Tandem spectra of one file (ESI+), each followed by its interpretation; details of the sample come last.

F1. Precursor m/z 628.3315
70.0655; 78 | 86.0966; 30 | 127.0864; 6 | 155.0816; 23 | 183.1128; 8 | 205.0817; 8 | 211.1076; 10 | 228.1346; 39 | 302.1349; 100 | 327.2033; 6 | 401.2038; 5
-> Ion C27H46N7O10+, likely [M+H]+ of C27H45N7O10; structure open. Likely class: Carboxylic acids and derivatives. tR 3.9 min.
Peak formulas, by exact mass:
- m/z 401.2038 C17H29N4O7+
- m/z 327.2033 C15H27N4O4+
- m/z 302.1349 C12H20N3O6+
- m/z 228.1346 C10H18N3O3+
- m/z 211.1076 C10H15N2O3+
- m/z 205.0817 C7H13N2O5+
- m/z 183.1128 C9H15N2O2+
- m/z 155.0816 C7H11N2O2+
- m/z 127.0864 C6H11N2O+
- m/z 86.0966 C5H12N+
- m/z 70.0655 C4H8N+

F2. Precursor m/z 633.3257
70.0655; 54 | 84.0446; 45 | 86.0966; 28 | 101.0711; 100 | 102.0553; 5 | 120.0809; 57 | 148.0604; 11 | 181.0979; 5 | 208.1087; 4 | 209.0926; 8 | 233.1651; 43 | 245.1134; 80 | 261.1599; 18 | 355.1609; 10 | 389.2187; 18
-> Ion C30H45N6O9+, likely [M+H]+ of C30H44N6O9; structure open. Likely class: Polypeptides. tR 3.9 min.
Peak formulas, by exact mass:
- m/z 355.1609 C15H23N4O6+
- m/z 261.1599 C15H21N2O2+
- m/z 245.1134 C10H17N2O5+
- m/z 233.1651 C14H21N2O+
- m/z 209.0926 C10H13N2O3+
- m/z 208.1087 C10H14N3O2+
- m/z 181.0979 C9H13N2O2+
- m/z 148.0604 C5H10NO4+
- m/z 120.0809 C8H10N+
- m/z 102.0553 C4H8NO2+
- m/z 101.0711 C4H9N2O+
- m/z 86.0966 C5H12N+
- m/z 84.0446 C4H6NO+
- m/z 70.0655 C4H8N+
Chance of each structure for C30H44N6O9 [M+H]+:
- 0.19 CC(C)CC(NC(=O)C(N)Cc1ccccc1)C(=O)NC(CCC(N)=O)C(=O)N1CCCC1C(=O)NC(CCC(=O)O)C(=O)O (in silico)
- 0.81 not listed

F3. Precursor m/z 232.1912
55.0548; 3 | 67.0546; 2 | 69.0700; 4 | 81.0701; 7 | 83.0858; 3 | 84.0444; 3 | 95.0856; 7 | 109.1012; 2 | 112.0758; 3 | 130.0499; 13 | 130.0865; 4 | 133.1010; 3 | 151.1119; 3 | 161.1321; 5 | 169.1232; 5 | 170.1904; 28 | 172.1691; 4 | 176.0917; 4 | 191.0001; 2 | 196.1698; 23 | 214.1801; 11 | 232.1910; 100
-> Ion C12H26NO3+, likely [M+H]+ of C12H25NO3; structure open. tR 3.9 min.
Peak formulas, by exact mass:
- m/z 232.1910 C12H26NO3+ precursor
- m/z 214.1801 C12H24NO2+ (loss of H2O)
- m/z 196.1698 C12H22NO+ (loss of 2 H2O)
- m/z 172.1691 C10H22NO+ (loss of C2H4O2)
- m/z 170.1904 C11H24N+ (loss of CH2O3)
- m/z 169.1232 C10H17O2+ (loss of C2H9NO)
- m/z 161.1321 C12H17+ (loss of H9NO3)
- m/z 151.1119 C10H15O+ (loss of C2H11NO2)
- m/z 133.1010 C10H13+ (loss of C2H13NO3)
- m/z 130.0865 C6H12NO2+
- m/z 112.0758 C6H10NO+
- m/z 109.1012 C8H13+
- m/z 95.0856 C7H11+
- m/z 84.0444 C4H6NO+
- m/z 83.0858 C6H11+
- m/z 81.0701 C6H9+
- m/z 69.0700 C5H9+
- m/z 67.0546 C5H7+
- m/z 55.0548 C4H7+
Chance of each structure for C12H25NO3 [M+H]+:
- 0.30 12-amino-3-hydroxydodecanoic acid, NCCCCCCCCCC(O)CC(=O)O
- 0.70 not listed

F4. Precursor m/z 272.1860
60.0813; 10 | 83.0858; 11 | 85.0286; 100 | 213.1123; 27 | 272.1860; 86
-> CAR 7:1, C14H25NO4, [M+H]+; acylcarnitine by its class-specific fragments. tR 3.7 min.
Peak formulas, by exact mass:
- m/z 272.1860 C14H26NO4+ precursor
- m/z 213.1123 C11H17O4+ (loss of C3H9N)
- m/z 85.0286 C4H5O2+
- m/z 83.0858 C6H11+
- m/z 60.0813 C3H10N+

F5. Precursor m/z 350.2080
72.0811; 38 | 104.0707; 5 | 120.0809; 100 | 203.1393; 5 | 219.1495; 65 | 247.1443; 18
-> Ion C18H28N3O4+, likely [M+H]+ of C18H27N3O4; structure open. tR 3.8 min.
Peak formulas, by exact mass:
- m/z 247.1443 C14H19N2O2+
- m/z 219.1495 C13H19N2O+
- m/z 203.1393 C9H19N2O3+
- m/z 120.0809 C8H10N+
- m/z 104.0707 C4H10NO2+
- m/z 72.0811 C4H10N+
Chance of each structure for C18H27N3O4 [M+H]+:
- 0.06 Leu-Phe-Ala, CC(C)CC(N)C(=O)NC(Cc1ccccc1)C(=O)NC(C)C(=O)O
- 0.04 Phe-Leu-Ala, CC(C)CC(NC(=O)C(N)Cc1ccccc1)C(=O)NC(C)C(=O)O
- 0.90 not listed

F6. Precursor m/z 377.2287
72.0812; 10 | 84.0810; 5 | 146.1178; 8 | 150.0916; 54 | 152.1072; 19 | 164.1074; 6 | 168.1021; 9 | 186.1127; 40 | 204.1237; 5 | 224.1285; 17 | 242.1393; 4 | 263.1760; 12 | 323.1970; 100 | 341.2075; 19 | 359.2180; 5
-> Formula C17H32N2O7 ([M+H]+), rings plus double bonds: 3. No structure assigned. tR 3.7 min.
Peak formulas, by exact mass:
- m/z 359.2180 C17H31N2O6+ (loss of H2O)
- m/z 341.2075 C17H29N2O5+ (loss of 2 H2O)
- m/z 323.1970 C17H27N2O4+ (loss of 3 H2O)
- m/z 263.1760 C15H23N2O2+
- m/z 242.1393 C12H20NO4+
- m/z 204.1237 C9H18NO4+
- m/z 186.1127 C9H16NO3+
- m/z 168.1021 C9H14NO2+
- m/z 164.1074 C10H14NO+
- m/z 152.1072 C9H14NO+
- m/z 150.0916 C9H12NO+
- m/z 146.1178 C7H16NO2+
- m/z 84.0810 C5H10N+
- m/z 72.0812 C4H10N+

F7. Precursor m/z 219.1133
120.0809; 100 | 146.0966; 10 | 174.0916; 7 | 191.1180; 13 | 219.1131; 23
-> Ion formula C12H15N2O2+; adduct and structure open. Likely class: Carboxylic acids and derivatives. tR 3.9 min.
Peak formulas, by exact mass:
- m/z 219.1131 C12H15N2O2+ precursor
- m/z 191.1180 C11H15N2O+ (loss of CO)
- m/z 174.0916 C11H12NO+ (loss of CH3NO)
- m/z 146.0966 C10H12N+ (loss of C2H3NO2)
- m/z 120.0809 C8H10N+ (loss of C4H5NO2)

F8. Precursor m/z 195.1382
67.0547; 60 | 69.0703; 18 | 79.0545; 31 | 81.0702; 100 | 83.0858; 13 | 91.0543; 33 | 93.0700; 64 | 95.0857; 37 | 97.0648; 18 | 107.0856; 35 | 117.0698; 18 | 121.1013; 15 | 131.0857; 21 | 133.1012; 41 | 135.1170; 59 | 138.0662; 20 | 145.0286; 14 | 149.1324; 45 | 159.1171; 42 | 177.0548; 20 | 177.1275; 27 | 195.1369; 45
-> Ion formula C12H19O2+; adduct and structure open. Possibly formed in the source. tR 3.9 min.
Peak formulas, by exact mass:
- m/z 195.1369 C12H19O2+ precursor
- m/z 177.1275 C12H17O+ (loss of H2O)
- m/z 159.1171 C12H15+ (loss of 2 H2O)
- m/z 149.1324 C11H17+ (loss of CH2O2)
- m/z 135.1170 C10H15+ (loss of C2H4O2)
- m/z 133.1012 C10H13+ (loss of C2H6O2)
- m/z 131.0857 C10H11+ (loss of C2H8O2)
- m/z 121.1013 C9H13+ (loss of C3H6O2)
- m/z 117.0698 C9H9+ (loss of C3H10O2)
- m/z 107.0856 C8H11+ (loss of C4H8O2)
- m/z 97.0648 C6H9O+ (loss of C6H10O)
- m/z 95.0857 C7H11+
- m/z 93.0700 C7H9+
- m/z 91.0543 C7H7+
- m/z 83.0858 C6H11+
- m/z 81.0702 C6H9+
- m/z 79.0545 C6H7+
- m/z 69.0703 C5H9+
- m/z 67.0547 C5H7+

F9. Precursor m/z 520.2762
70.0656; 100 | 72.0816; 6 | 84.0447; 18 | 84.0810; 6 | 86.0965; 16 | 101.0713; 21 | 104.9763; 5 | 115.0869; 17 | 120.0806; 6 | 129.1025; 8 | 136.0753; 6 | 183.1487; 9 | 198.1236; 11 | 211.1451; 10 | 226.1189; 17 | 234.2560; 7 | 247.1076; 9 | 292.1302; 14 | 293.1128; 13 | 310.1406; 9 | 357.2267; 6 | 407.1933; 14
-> Ion C25H38N5O7+, likely [M+H]+ of C25H37N5O7; structure open. tR 3.8 min.
Peak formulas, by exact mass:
- m/z 407.1933 C19H27N4O6+
- m/z 357.2267 C19H33O6+
- m/z 310.1406 C14H20N3O5+
- m/z 293.1128 C14H17N2O5+
- m/z 292.1302 C14H18N3O4+
- m/z 247.1076 C13H15N2O3+
- m/z 226.1189 C10H16N3O3+
- m/z 211.1451 C11H19N2O2+
- m/z 198.1236 C9H16N3O2+
- m/z 183.1487 C10H19N2O+
- m/z 136.0753 C8H10NO+
- m/z 129.1025 C6H13N2O+
- m/z 120.0806 C8H10N+
- m/z 115.0869 C5H11N2O+
- m/z 101.0713 C4H9N2O+
- m/z 86.0965 C5H12N+
- m/z 84.0810 C5H10N+
- m/z 84.0447 C4H6NO+
- m/z 72.0816 C4H10N+
- m/z 70.0656 C4H8N+

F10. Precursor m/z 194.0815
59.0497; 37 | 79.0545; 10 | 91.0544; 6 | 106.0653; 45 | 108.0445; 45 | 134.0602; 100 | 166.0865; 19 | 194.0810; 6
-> Ion formula C10H12NO3+; adduct and structure open. tR 3.9 min.
Peak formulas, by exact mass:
- m/z 194.0810 C10H12NO3+ precursor
- m/z 166.0865 C9H12NO2+ (loss of CO)
- m/z 134.0602 C8H8NO+ (loss of C2H4O2)
- m/z 108.0445 C6H6NO+ (loss of C4H6O2)
- m/z 106.0653 C7H8N+ (loss of C3H4O3)
- m/z 91.0544 C7H7+
- m/z 79.0545 C6H7+
- m/z 59.0497 C3H7O+

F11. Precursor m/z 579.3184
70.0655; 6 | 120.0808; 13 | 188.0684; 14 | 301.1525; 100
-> Ion formula C30H44N4NaO6+; adduct and structure open. Likely class: Carboxylic acids and derivatives. tR 3.7 min.
Peak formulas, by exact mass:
- m/z 301.1525 C15H22N2NaO3+
- m/z 188.0684 C9H11NNaO2+
- m/z 120.0808 C8H10N+
- m/z 70.0655 C4H8N+

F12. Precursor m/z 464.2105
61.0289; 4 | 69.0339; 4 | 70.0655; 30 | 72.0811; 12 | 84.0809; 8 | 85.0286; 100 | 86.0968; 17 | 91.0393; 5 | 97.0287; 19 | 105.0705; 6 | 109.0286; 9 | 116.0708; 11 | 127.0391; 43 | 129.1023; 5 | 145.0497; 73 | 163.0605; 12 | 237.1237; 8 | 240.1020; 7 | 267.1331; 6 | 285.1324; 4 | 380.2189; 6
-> Ion formula C20H34NO11+; adduct and structure open. Likely class: Organooxygen compounds. tR 4.0 min.
Peak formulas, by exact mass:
- m/z 285.1324 C14H21O6+
- m/z 240.1020 C15H14NO2+
- m/z 163.0605 C6H11O5+
- m/z 145.0497 C6H9O4+
- m/z 127.0391 C6H7O3+
- m/z 109.0286 C6H5O2+
- m/z 105.0705 C8H9+
- m/z 97.0287 C5H5O2+
- m/z 91.0393 C3H7O3+
- m/z 85.0286 C4H5O2+
- m/z 69.0339 C4H5O+
- m/z 61.0289 C2H5O2+

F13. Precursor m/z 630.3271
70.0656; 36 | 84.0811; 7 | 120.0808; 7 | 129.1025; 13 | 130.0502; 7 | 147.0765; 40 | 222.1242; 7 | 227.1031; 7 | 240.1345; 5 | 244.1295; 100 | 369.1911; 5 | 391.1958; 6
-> Ion C30H44N7O8+, likely [M+H]+ of C30H43N7O8; structure open. Likely class: Polypeptides. tR 3.6 min.
Peak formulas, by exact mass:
- m/z 244.1295 C10H18N3O4+
- m/z 240.1345 C11H18N3O3+
- m/z 227.1031 C10H15N2O4+
- m/z 222.1242 C11H16N3O2+
- m/z 147.0765 C5H11N2O3+
- m/z 130.0502 C5H8NO3+
- m/z 129.1025 C6H13N2O+
- m/z 120.0808 C8H10N+
- m/z 84.0811 C5H10N+
- m/z 70.0656 C4H8N+
Chance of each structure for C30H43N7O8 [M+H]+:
- 0.23 NCCCCC(NC(=O)C1CCC(=O)N1)C(=O)NC(Cc1ccccc1)C(=O)N1CCCC1C(=O)NC(CCC(N)=O)C(=O)O (in silico)
- 0.77 not listed

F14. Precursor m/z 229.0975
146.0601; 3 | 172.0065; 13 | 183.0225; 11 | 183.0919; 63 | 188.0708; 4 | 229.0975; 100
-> Ion C13H13N2O2+, likely [M+H]+ of C13H12N2O2; structure open. tR 3.8 min.
Peak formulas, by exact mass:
- m/z 229.0975 C13H13N2O2+ precursor
- m/z 188.0708 C11H10NO2+ (loss of C2H3N)
- m/z 183.0919 C12H11N2+ (loss of CH2O2)
- m/z 146.0601 C9H8NO+ (loss of C4H5NO)
Chance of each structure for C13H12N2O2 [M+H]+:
- 0.09 CC1=NC(C(=O)O)Cc2c1[nH]c1ccccc21
- 0.03 CC1=NCC(C(=O)O)c2c1[nH]c1ccccc21
- 0.03 1,2,10,10a-tetrahydrophenazine-1-carboxylic acid, O=C(O)C1CC=CC2=Nc3ccccc3NC21
- 0.85 not listed

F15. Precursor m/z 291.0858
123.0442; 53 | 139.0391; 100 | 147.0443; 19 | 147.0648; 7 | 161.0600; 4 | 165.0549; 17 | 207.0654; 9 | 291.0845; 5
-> epicatechin, C15H14O6, [M+H]+, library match (level 2). SMILES Oc1cc(O)c2c(c1)OC(c1ccc(O)c(O)c1)C(O)C2 Ambiguous: 3`,4,4`,5,7-Pentahydroxyflavan (Oc1cc(O)c2c(c1)OC(c1ccc(O)c(O)c1)CC2O) fits too. Compound class: Phenylpropanoids and polyketides > Flavonoids. tR 3.6 min.
Peak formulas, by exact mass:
- m/z 291.0845 C15H15O6+ precursor
- m/z 207.0654 C11H11O4+ (loss of C4H4O2)
- m/z 165.0549 C9H9O3+
- m/z 161.0600 C10H9O2+
- m/z 147.0443 C9H7O2+
- m/z 139.0391 C7H7O3+
- m/z 123.0442 C7H7O2+

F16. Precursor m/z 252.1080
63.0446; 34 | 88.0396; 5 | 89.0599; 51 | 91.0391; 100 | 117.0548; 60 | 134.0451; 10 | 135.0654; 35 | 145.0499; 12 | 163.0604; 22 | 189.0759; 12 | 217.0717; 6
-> Ion formula C9H18NO7+; adduct and structure open. Likely class: Carboxylic acids and derivatives. tR 3.9 min.
Peak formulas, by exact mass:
- m/z 217.0717 C9H13O6+ (loss of H2O + NH3)
- m/z 189.0759 C8H13O5+ (loss of CH5NO2)
- m/z 163.0604 C6H11O5+ (loss of C3H7NO2)
- m/z 145.0499 C6H9O4+
- m/z 135.0654 C5H11O4+
- m/z 117.0548 C5H9O3+
- m/z 91.0391 C3H7O3+
- m/z 89.0599 C4H9O2+
- m/z 63.0446 C2H7O2+

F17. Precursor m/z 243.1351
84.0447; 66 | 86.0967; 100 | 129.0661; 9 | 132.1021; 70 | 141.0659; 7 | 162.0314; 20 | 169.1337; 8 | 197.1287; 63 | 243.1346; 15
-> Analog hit: Pyroglutamylvaline | CC(C)C(NC(=O)C1CCC(=O)N1)C(=O)O | [M+H]+ | delta +14.0157 | +CH2. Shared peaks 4, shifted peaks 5. Formula C11H18N2O4, [M+H]+. The scaffold is a hypothesis. tR 4.0 min.
Peak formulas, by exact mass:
- m/z 243.1346 C11H19N2O4+ precursor
- m/z 197.1287 C10H17N2O2+ (loss of CH2O2)
- m/z 169.1337 C9H17N2O+ (loss of C2H2O3)
- m/z 132.1021 C6H14NO2+
- m/z 129.0661 C5H9N2O2+
- m/z 86.0967 C5H12N+
- m/z 84.0447 C4H6NO+

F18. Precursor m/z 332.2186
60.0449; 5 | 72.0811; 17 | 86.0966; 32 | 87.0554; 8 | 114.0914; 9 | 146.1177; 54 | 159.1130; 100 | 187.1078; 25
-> Ion C15H30N3O5+, likely [M+H]+ of C15H29N3O5; structure open. tR 3.9 min.
Peak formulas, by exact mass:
- m/z 187.1078 C8H15N2O3+
- m/z 159.1130 C7H15N2O2+
- m/z 146.1177 C7H16NO2+
- m/z 114.0914 C6H12NO+
- m/z 87.0554 C3H7N2O+
- m/z 86.0966 C5H12N+
- m/z 72.0811 C4H10N+
- m/z 60.0449 C2H6NO+

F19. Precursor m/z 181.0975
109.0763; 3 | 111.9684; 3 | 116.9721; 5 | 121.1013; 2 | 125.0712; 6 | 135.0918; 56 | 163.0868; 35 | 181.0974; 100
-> Ion formula C9H13N2O2+; adduct and structure open. tR 3.7 min.
Peak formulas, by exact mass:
- m/z 181.0974 C9H13N2O2+ precursor
- m/z 163.0868 C9H11N2O+ (loss of H2O)
- m/z 135.0918 C8H11N2+ (loss of CH2O2)
- m/z 125.0712 C6H9N2O+ (loss of C3H4O)
- m/z 109.0763 C6H9N2+ (loss of C3H4O2)

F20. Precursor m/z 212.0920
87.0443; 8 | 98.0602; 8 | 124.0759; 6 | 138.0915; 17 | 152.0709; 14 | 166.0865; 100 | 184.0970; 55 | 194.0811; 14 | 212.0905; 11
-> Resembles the [M+H]+ spectrum of N-Benzyloxycarbonylglycine (O=C(O)CNC(=O)OCc1ccccc1, m/z 210.0761); the precursor differs by +H2. (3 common, 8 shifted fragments) Likely C10H13NO4, observed as [M+H]+. The link is tentative. tR 3.9 min.
Peak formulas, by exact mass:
- m/z 212.0905 C10H14NO4+ precursor
- m/z 194.0811 C10H12NO3+ (loss of H2O)
- m/z 184.0970 C9H14NO3+ (loss of CO)
- m/z 166.0865 C9H12NO2+ (loss of CH2O2)
- m/z 152.0709 C8H10NO2+ (loss of C2H4O2)
- m/z 138.0915 C8H12NO+ (loss of C2H2O3)
- m/z 124.0759 C7H10NO+ (loss of C3H4O3)

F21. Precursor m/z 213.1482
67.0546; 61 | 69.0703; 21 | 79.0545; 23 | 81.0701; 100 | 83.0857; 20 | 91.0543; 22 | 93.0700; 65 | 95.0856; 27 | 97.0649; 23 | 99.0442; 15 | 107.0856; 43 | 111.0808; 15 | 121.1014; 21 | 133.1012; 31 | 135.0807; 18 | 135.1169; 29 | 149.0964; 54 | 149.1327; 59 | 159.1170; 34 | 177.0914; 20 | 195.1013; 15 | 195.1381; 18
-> Ion formula C12H21O3+; adduct and structure open. tR 3.8 min.
Peak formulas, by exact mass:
- m/z 195.1381 C12H19O2+ (loss of H2O)
- m/z 159.1170 C12H15+ (loss of 3 H2O)
- m/z 149.1327 C11H17+ (loss of CH2O2 + H2O)
- m/z 149.0964 C10H13O+ (loss of C2H8O2)
- m/z 135.1169 C10H15+ (loss of C2H6O3)
- m/z 135.0807 C9H11O+ (loss of C3H10O2)
- m/z 133.1012 C10H13+ (loss of C2H8O3)
- m/z 121.1014 C9H13+ (loss of C3H8O3)
- m/z 111.0808 C7H11O+
- m/z 107.0856 C8H11+
- m/z 99.0442 C5H7O2+
- m/z 97.0649 C6H9O+
- m/z 95.0856 C7H11+
- m/z 93.0700 C7H9+
- m/z 91.0543 C7H7+
- m/z 83.0857 C6H11+
- m/z 81.0701 C6H9+
- m/z 79.0545 C6H7+
- m/z 69.0703 C5H9+
- m/z 67.0546 C5H7+

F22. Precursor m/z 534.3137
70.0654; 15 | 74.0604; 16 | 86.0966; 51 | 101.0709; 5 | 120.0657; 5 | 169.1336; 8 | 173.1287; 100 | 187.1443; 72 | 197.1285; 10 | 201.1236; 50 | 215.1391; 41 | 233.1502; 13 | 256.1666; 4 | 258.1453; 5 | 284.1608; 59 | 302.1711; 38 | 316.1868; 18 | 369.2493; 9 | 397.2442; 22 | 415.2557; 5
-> Ion C23H44N5O9+, likely [M+H]+ of C23H43N5O9; structure open. tR 3.9 min.
Peak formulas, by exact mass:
- m/z 415.2557 C19H35N4O6+
- m/z 316.1868 C14H26N3O5+
- m/z 302.1711 C13H24N3O5+
- m/z 284.1608 C13H22N3O4+
- m/z 258.1453 C11H20N3O4+
- m/z 256.1666 C12H22N3O3+
- m/z 233.1502 C10H21N2O4+
- m/z 215.1391 C10H19N2O3+
- m/z 201.1236 C9H17N2O3+
- m/z 197.1285 C10H17N2O2+
- m/z 187.1443 C9H19N2O2+
- m/z 173.1287 C8H17N2O2+
- m/z 169.1336 C9H17N2O+
- m/z 120.0657 C4H10NO3+
- m/z 101.0709 C4H9N2O+
- m/z 86.0966 C5H12N+
- m/z 74.0604 C3H8NO+
- m/z 70.0654 C4H8N+

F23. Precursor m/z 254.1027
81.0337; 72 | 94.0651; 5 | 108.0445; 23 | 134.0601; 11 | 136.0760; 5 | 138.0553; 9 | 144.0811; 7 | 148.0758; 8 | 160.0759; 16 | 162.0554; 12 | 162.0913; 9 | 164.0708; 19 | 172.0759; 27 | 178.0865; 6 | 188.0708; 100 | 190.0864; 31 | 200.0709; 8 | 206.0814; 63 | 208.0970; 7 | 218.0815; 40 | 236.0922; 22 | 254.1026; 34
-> Ion C12H16NO5+, likely [M+H]+ of C12H15NO5; structure open. tR 3.7 min.
Peak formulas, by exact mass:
- m/z 254.1026 C12H16NO5+ precursor
- m/z 236.0922 C12H14NO4+ (loss of H2O)
- m/z 218.0815 C12H12NO3+ (loss of 2 H2O)
- m/z 208.0970 C11H14NO3+ (loss of CH2O2)
- m/z 206.0814 C11H12NO3+ (loss of CH4O2)
- m/z 200.0709 C12H10NO2+ (loss of 3 H2O)
- m/z 190.0864 C11H12NO2+ (loss of CH2O2 + H2O)
- m/z 188.0708 C11H10NO2+ (loss of CH6O3)
- m/z 178.0865 C10H12NO2+ (loss of C2H4O3)
- m/z 172.0759 C11H10NO+ (loss of CH6O4)
- m/z 164.0708 C9H10NO2+ (loss of C3H6O3)
- m/z 162.0913 C10H12NO+ (loss of C2H4O4)
- m/z 162.0554 C9H8NO2+ (loss of C3H8O3)
- m/z 160.0759 C10H10NO+ (loss of C2H6O4)
- m/z 148.0758 C9H10NO+
- m/z 144.0811 C10H10N+
- m/z 138.0553 C7H8NO2+
- m/z 136.0760 C8H10NO+
- m/z 134.0601 C8H8NO+
- m/z 108.0445 C6H6NO+
- m/z 94.0651 C6H8N+
- m/z 81.0337 C5H5O+
Chance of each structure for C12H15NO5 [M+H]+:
- 0.27 O=Cc1ccc2n1CC1(CC(O)C(CO)O1)OC2
- 0.15 O=Cc1ccc2n1CC1(CC(O)C(O)CO1)OC2
- 0.05 O=Cc1ccc2n1CC1(CC2)OC(O)C(CO)O1
- 0.53 not listed

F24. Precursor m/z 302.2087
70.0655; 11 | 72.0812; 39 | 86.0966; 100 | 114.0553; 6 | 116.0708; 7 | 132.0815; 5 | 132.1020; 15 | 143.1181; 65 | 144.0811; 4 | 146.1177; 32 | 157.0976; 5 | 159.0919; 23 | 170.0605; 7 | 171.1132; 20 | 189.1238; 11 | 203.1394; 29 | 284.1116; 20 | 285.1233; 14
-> Ion C14H28N3O4+, likely [M+H]+ of C14H27N3O4; structure open. tR 3.9 min.
Peak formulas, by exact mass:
- m/z 203.1394 C9H19N2O3+ (loss of C5H9NO)
- m/z 189.1238 C8H17N2O3+
- m/z 171.1132 C8H15N2O2+
- m/z 159.0919 C10H11N2+
- m/z 157.0976 C7H13N2O2+
- m/z 146.1177 C7H16NO2+
- m/z 144.0811 C10H10N+
- m/z 143.1181 C7H15N2O+
- m/z 132.1020 C6H14NO2+
- m/z 132.0815 C9H10N+
- m/z 116.0708 C5H10NO2+
- m/z 114.0553 C5H8NO2+
- m/z 86.0966 C5H12N+
- m/z 72.0812 C4H10N+
- m/z 70.0655 C4H8N+

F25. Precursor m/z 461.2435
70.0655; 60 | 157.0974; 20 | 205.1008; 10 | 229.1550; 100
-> Ion formula C20H37N4O6S+; adduct and structure open. Likely class: Carboxylic acids and derivatives. tR 3.9 min.
Peak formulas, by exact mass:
- m/z 229.1550 C11H21N2O3+
- m/z 157.0974 C7H13N2O2+
- m/z 70.0655 C4H8N+

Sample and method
MS platform: Q Exactive
Extract: methanol-water 1:1
Method: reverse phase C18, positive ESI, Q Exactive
Material: Burger
Data set: Burger ingredients common human diet
